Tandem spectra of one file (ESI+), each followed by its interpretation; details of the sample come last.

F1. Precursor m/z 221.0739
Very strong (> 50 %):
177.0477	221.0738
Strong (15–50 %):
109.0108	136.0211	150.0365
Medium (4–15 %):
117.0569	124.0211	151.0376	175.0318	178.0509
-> Putatively 2-(4-Morpholinyl)benzothiazole (C11H12N2OS, [M+H]+): c1ccc2sc(N3CCOCC3)nc2c1 Stereochemistry is not determined. Belongs to Organoheterocyclic compounds > Benzothiazoles. Retention time: 4.7 min.
Fragment ions: 109.0108: C6H5S+; 124.0211: C6H6NS+; 136.0211: C7H6NS+ (piece *c1nc2ccccc2s1); 150.0365: C8H8NS+; 175.0318: C9H7N2S+; 177.0477: C9H9N2S+; 221.0738: precursor

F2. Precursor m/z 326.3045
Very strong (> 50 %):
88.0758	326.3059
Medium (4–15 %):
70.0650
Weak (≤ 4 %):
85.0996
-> Composition C20H40NO2+; not identified further. Confidence 0.92. Retention time: 8.9 min.
Fragment ions: 70.0650: C4H8N+; 88.0758: C4H10NO+; 326.3059: precursor
Ranked candidates: 16-morpholin-4-ylhexadecan-2-one, CC(=O)CCCCCCCCCCCCCCN1CCOCC1 as [M+H]+: 0.07; 1-morpholin-4-ylhexadecan-1-one, CCCCCCCCCCCCCCCC(=O)N1CCOCC1 as [M+H]+: 0.03; N,N-bis(2-hydroxyethyl)hexadecanamide, CCCCCCCCCCCCCCCC(=O)N(CCO)CCO as [M+H-H2O]+: 0.03; other: 0.87

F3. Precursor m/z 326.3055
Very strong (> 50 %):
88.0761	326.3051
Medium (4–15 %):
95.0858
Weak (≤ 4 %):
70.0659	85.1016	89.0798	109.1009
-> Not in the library, but it fragments like Ala-C16:0 (CCCCCCCCCCCCCCCC(=O)NC(C)C(=O)O) offset by -1.9793 = +CH2 -O. Likely C20H39NO2, observed as [M+H]+. The scaffold is a hypothesis. Retention time: 8.9 min.
Fragment ions: 85.1016: C6H13+; 88.0761: C4H10NO+; 95.0858: C7H11+; 109.1009: C8H13+; 326.3051: precursor

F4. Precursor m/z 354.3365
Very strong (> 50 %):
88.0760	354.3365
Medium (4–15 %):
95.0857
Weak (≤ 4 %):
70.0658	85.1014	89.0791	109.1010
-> Ion C22H44NO2+, likely [M+H]+ of C22H43NO2; structure open. Confidence 0.90. Retention time: 9.6 min.
Fragment ions: 85.1014: C6H13+; 88.0760: C4H10NO+; 95.0857: C7H11+; 354.3365: precursor
Ranked candidates for C22H43NO2 [M+H]+: 1-morpholin-4-yloctadecan-1-one, CCCCCCCCCCCCCCCCCC(=O)N1CCOCC1: 0.27; other: 0.73

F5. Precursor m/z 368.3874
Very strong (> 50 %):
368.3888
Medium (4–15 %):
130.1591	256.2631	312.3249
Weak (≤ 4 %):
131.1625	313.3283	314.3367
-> Ion C24H50NO+, likely [M+H]+ of C24H49NO; structure open. Class: Fatty Acyls. Confidence 0.99. Retention time: 10.7 min.
Fragment ions: 130.1591: C8H20N+; 256.2631: C16H34NO+; 312.3249: C20H42NO+; 368.3888: precursor
Ranked candidates for C24H49NO [M+H]+: N,N-dibutylhexadecanamide, CCCCCCCCCCCCCCCC(=O)N(CCCC)CCCC: 0.29; CCCCCCCCCCCCCCCC(=O)N(CC(C)C)CC(C)C (in silico): 0.10; other: 0.61

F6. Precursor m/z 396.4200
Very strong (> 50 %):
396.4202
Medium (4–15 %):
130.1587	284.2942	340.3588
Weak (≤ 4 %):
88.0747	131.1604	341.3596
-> Ion C26H54NO+, likely [M+H]+ of C26H53NO; structure open. Class: Fatty Acyls. Confidence 0.97. Retention time: 11.2 min.
Fragment ions: 130.1587: C8H20N+; 284.2942: C18H38NO+; 340.3588: C22H46NO+; 396.4202: precursor
Ranked candidates for C26H53NO [M+H]+: N,N-dibutyloctadecanamide, CCCCCCCCCCCCCCCCCC(=O)N(CCCC)CCCC: 0.24; N,N-bis(2-methylpropyl)octadecanamide, CCCCCCCCCCCCCCCCCC(=O)N(CC(C)C)CC(C)C: 0.21; N,N-di(butan-2-yl)octadecanamide, CCCCCCCCCCCCCCCCCC(=O)N(C(C)CC)C(C)CC: 0.04; other: 0.51

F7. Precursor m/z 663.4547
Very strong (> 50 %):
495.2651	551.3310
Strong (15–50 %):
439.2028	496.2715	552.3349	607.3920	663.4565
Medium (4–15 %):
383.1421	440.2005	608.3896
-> Neutral formula C42H63O4P ([M+H]+); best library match Tris(2,4-di-tert-butylphenyl)phosphate, SMILES CC(C)(C)c1ccc(OP(=O)(Oc2ccc(C(C)(C)C)cc2C(C)(C)C)Oc2ccc(C(C)(C)C)cc2C(C)(C)C)c(C(C)(C)C)c1. Belongs to Organic acids and derivatives / Organic phosphoric acids and derivatives. Retention time: 11.8 min.
Fragment ions: 383.1421: C22H24O4P+; 439.2028: C26H32O4P+; 495.2651: C30H40O4P+; 496.2715: C30H41O4P+•; 551.3310: C34H48O4P+; 607.3920: C38H56O4P+; 663.4565: precursor

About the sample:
Source given for the study: food metagenome
Mass spectrometer: maXis
Preparation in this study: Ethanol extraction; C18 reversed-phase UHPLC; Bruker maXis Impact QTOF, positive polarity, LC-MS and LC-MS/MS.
Setting: Amazon food
Extract: ethanol
Food: Yellow_cassava
Material: food
Method: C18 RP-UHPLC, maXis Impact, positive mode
Data set: UrbanizationGradient Foods
Keywords: food, amazon
